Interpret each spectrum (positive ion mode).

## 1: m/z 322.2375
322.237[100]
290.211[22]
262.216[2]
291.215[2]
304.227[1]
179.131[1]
Peaks explained: 304.227 C19H30NO2+, 290.211 C18H28NO2+, 262.216 C17H28NO+. Ion C19H32NO3+, likely [M+H]+ of C19H31NO3; structure open. (p = 0.99). Elutes at 4.5 min.

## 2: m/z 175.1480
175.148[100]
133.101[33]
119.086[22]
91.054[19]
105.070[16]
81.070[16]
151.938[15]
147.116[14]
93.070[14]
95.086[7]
Peaks explained: 133.101 C10H13+, 119.086 C9H11+. Composition C13H19+; not identified further. (p = 1.00). Elutes at 4.7 min.

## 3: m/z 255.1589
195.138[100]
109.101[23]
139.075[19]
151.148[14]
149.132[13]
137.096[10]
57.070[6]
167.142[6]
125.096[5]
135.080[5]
Fragments: 195.138 C12H19O2+, 139.075 C8H11O2+, 109.101 C8H13+. Ion C14H23O4+, likely [M+H]+ of C14H22O4; structure open. (p = 0.90). Elutes at 4.8 min.

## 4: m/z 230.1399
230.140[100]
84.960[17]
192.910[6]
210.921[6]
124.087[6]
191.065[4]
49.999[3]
Not annotated. Elutes at 5.1 min.

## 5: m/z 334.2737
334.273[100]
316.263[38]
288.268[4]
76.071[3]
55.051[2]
Fragment formulas: 316.263 C21H34NO+, 288.268 C20H34N+. Composition C21H36NO2+; not identified further. (p = 0.99). Elutes at 5.1 min.
Chance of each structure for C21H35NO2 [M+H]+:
  Preubetain H, CC(O)CCCCCCCC1CC(O)C(Cc2ccccc2)N1C: 0.07
  CC(O)C1CCC2C3CCC4N(C)C(=O)CCC4(C)C3CCC12C: 0.05
  CC(=O)N1CCC2C3CCC4CC(O)CCC4(C)C3CCC2(C)C1: 0.04
  not listed: 0.84

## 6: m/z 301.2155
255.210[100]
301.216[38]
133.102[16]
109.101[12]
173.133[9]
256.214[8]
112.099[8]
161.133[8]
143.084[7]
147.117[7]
Main product ions: 255.210 C19H27+, 173.133 C13H17+, 109.101 C8H13+. Composition C20H29O2+; not identified further. (p = 0.99). Elutes at 5.6 min.
Chance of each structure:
  (Ent-7alpha)-7-Hydroxy-8(14),15-pimaradien-19-oic acid, C=CC1(C)C=C2C(O)CC3C(C)(C(=O)O)CCCC3(C)C2CC1 as [M+H-H2O]+: 0.08
  dehydroabietic acid, CC(C)c1ccc2c(c1)CCC1C(C)(C(=O)O)CCCC21C as [M+H]+: 0.04
  not listed: 0.88

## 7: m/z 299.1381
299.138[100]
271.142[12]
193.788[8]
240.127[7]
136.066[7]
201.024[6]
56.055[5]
No annotation. Elutes at 5.7 min.

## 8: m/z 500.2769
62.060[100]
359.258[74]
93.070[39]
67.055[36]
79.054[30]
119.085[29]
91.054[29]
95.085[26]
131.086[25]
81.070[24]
Fragment formulas: 359.258 C23H35O3+, 93.070 C7H9+, 62.060 C2H8NO+. Lipid: LPE 20:5 (C25H42NO7P, [M+H]+). Elutes at 5.7 min.

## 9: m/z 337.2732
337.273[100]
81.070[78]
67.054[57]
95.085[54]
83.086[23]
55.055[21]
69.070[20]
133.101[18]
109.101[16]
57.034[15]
Fragment formulas: 95.085 C7H11+, 83.086 C6H11+, 81.070 C6H9+, 69.070 C5H9+, 67.054 C5H7+, 55.055 C4H7+. Composition C21H37O3+; not identified further. (p = 1.00). Elutes at 5.7 min.

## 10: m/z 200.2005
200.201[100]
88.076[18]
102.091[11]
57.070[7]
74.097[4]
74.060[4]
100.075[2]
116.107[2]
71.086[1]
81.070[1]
Fragments: 102.091 C5H12NO+, 88.076 C4H10NO+, 57.070 C4H9+. Ion C12H26NO+, likely [M+H]+ of C12H25NO; structure open. Likely class: Fatty Acyls. (p = 0.99). Elutes at 6.0 min.
Chance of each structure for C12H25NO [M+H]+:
  Dodecanamide, CCCCCCCCCCCC(N)=O: 0.38
  N,N-Dimethyldecanamide, CCCCCCCCCC(=O)N(C)C: 0.06
  not listed: 0.56

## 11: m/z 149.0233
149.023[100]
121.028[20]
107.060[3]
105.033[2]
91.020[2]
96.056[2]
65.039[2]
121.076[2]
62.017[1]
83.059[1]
Peaks explained: 121.028 C7H5O2+, 105.033 C7H5O+. Composition C8H5O3+; not identified further. (p = 0.99). Elutes at 6.1 min.

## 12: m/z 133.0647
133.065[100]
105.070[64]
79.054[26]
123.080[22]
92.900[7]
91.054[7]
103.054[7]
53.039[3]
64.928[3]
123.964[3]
Assigned ions: 105.070 C8H9+, 103.054 C8H7+, 91.054 C7H7+, 79.054 C6H7+. Composition C9H9O+; not identified further. Likely class: Benzene and substituted derivatives. (p = 1.00). Elutes at 6.3 min.

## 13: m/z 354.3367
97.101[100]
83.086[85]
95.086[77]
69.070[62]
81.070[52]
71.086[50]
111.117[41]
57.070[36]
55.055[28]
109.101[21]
Fragments: 97.101 C7H13+, 95.086 C7H11+, 83.086 C6H11+, 69.070 C5H9+. Composition C22H44NO2+; not identified further. (p = 1.00). Elutes at 6.6 min.

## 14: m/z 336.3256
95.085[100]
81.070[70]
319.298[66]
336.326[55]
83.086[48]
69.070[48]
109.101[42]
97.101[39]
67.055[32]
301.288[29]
Assigned ions: 319.298 C22H39O+, 109.101 C8H13+, 95.085 C7H11+, 83.086 C6H11+, 81.070 C6H9+, 69.070 C5H9+. Composition C22H42NO+; not identified further. (p = 0.99). Elutes at 7.7 min.

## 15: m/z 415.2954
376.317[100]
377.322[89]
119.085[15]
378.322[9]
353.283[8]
Not annotated. Elutes at 7.7 min.

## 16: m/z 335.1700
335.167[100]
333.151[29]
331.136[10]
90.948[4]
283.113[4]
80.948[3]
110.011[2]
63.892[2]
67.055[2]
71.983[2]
Unknown. Elutes at 7.9 min.

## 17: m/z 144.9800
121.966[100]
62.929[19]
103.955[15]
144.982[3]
Unassigned. Elutes at 7.9 min.

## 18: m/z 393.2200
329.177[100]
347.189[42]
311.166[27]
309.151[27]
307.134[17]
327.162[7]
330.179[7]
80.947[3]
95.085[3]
Unassigned. Elutes at 8.2 min.

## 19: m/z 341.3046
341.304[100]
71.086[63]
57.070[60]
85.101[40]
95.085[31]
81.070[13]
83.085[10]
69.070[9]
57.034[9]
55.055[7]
Fragment formulas: 85.101 C6H13+, 71.086 C5H11+, 57.070 C4H9+. Composition C21H41O3+; not identified further. Likely class: Glycerolipids. (p = 1.00). Elutes at 8.4 min.

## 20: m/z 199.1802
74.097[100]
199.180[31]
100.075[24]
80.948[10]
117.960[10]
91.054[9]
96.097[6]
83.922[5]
Ion C11H23N2O+, likely [M+H]+ of C11H22N2O; structure open. Likely class: Organic carbonic acids and derivatives. (p = 0.98). Elutes at 8.7 min.
Chance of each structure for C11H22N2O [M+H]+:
  3-cyclohexyl-1,1-diethylurea, CCN(CC)C(=O)NC1CCCCC1: 0.27
  not listed: 0.73

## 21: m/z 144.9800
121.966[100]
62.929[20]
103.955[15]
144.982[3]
Unknown. Elutes at 8.9 min.

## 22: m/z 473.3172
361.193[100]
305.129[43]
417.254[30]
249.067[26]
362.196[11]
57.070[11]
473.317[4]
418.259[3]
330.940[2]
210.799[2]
Fragment formulas: 417.254 C25H38O3P+, 361.193 C21H30O3P+, 305.129 C17H22O3P+, 249.067 C13H14O3P+. Ion C29H46O3P+, likely [M+H]+ of C29H45O3P; structure open. Likely class: Benzene and substituted derivatives. (p = 0.93). Elutes at 9.1 min.
Chance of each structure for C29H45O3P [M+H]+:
  CC(C)(C)c1ccc(OP(C)(=O)Oc2ccc(C(C)(C)C)cc2C(C)(C)C)c(C(C)(C)C)c1: 0.25
  bis(2,4-ditert-butylphenyl) methyl phosphite, COP(Oc1ccc(C(C)(C)C)cc1C(C)(C)C)Oc1ccc(C(C)(C)C)cc1C(C)(C)C: 0.14
  Cc1cc(C(C)(C)C)c(OP(O)Oc2ccc(C(C)(C)C)cc2C(C)(C)C)c(C(C)(C)C)c1: 0.11
  not listed: 0.50

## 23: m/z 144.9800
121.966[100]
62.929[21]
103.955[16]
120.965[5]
No confident match or formula. Elutes at 10.4 min.

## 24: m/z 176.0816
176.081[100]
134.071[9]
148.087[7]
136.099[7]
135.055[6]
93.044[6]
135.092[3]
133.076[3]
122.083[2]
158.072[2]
Main product ions: 148.087 C8H10N3+, 135.055 C7H7N2O+, 134.071 C7H8N3+. Composition C9H10N3O+; not identified further. (p = 0.99). Elutes at 11.7 min.

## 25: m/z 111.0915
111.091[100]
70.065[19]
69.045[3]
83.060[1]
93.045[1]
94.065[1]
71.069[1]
Composition C6H11N2+; not identified further. (p = 1.00). Elutes at 11.8 min.

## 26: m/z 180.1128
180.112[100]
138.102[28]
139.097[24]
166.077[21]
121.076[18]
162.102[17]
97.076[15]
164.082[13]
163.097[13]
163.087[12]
Assigned ions: 138.102 C7H12N3+, 121.076 C7H9N2+. Composition C9H14N3O+; not identified further. (p = 0.99). Elutes at 11.8 min.

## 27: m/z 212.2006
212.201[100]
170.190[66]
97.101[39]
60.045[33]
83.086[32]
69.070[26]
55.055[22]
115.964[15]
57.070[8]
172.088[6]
Fragment formulas: 170.190 C11H24N+, 97.101 C7H13+, 83.086 C6H11+, 69.070 C5H9+, 60.045 C2H6NO+, 55.055 C4H7+. Composition C13H26NO+; not identified further. (p = 1.00). Elutes at 11.8 min.

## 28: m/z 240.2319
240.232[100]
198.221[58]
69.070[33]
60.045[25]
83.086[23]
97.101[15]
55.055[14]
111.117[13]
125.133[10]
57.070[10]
Main product ions: 198.221 C13H28N+, 69.070 C5H9+. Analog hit: N-(10-hydroxy-10-methylundecyl)acetamide | CC(=O)NCCCCCCCCCC(C)(C)O | [M+H-H2O]+ | delta +14.0157 | +CH2. (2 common, 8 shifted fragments) Ion formula C15H30NO+. Most simply one more CH2 (methylated form or homolog), position undetermined. The scaffold is a hypothesis. Elutes at 11.8 min.

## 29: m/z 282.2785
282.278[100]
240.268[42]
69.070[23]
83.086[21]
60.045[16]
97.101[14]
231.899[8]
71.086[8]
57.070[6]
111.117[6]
Assigned ions: 240.268 C16H34N+, 97.101 C7H13+, 83.086 C6H11+, 71.086 C5H11+, 69.070 C5H9+, 60.045 C2H6NO+. Composition C18H36NO+; not identified further. (p = 1.00). Elutes at 11.9 min.
Chance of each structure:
  N-[(E)-hexadec-2-enyl]acetamide, CCCCCCCCCCCCCC=CCNC(C)=O as [M+H]+: 0.44
  N-[(2S,3R)-3-hydroxyhexadecan-2-yl]acetamide, CCCCCCCCCCCCCC(O)C(C)NC(C)=O as [M+H-H2O]+: 0.08
  not listed: 0.48

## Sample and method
Source: Mus musculus
Instrument: Q Exactive
Time: day 64
Latitude and longitude as deposited: 40.10 N, 107.25 W
Method: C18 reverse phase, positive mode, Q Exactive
Social defeat: no (home cage control)
Setting: normal light:dark cycle
Treatment: vehicle (borate-buffered saline)
Material: blood plasma
Strain: C57BL/6N
Study: ONR Primary - plasma
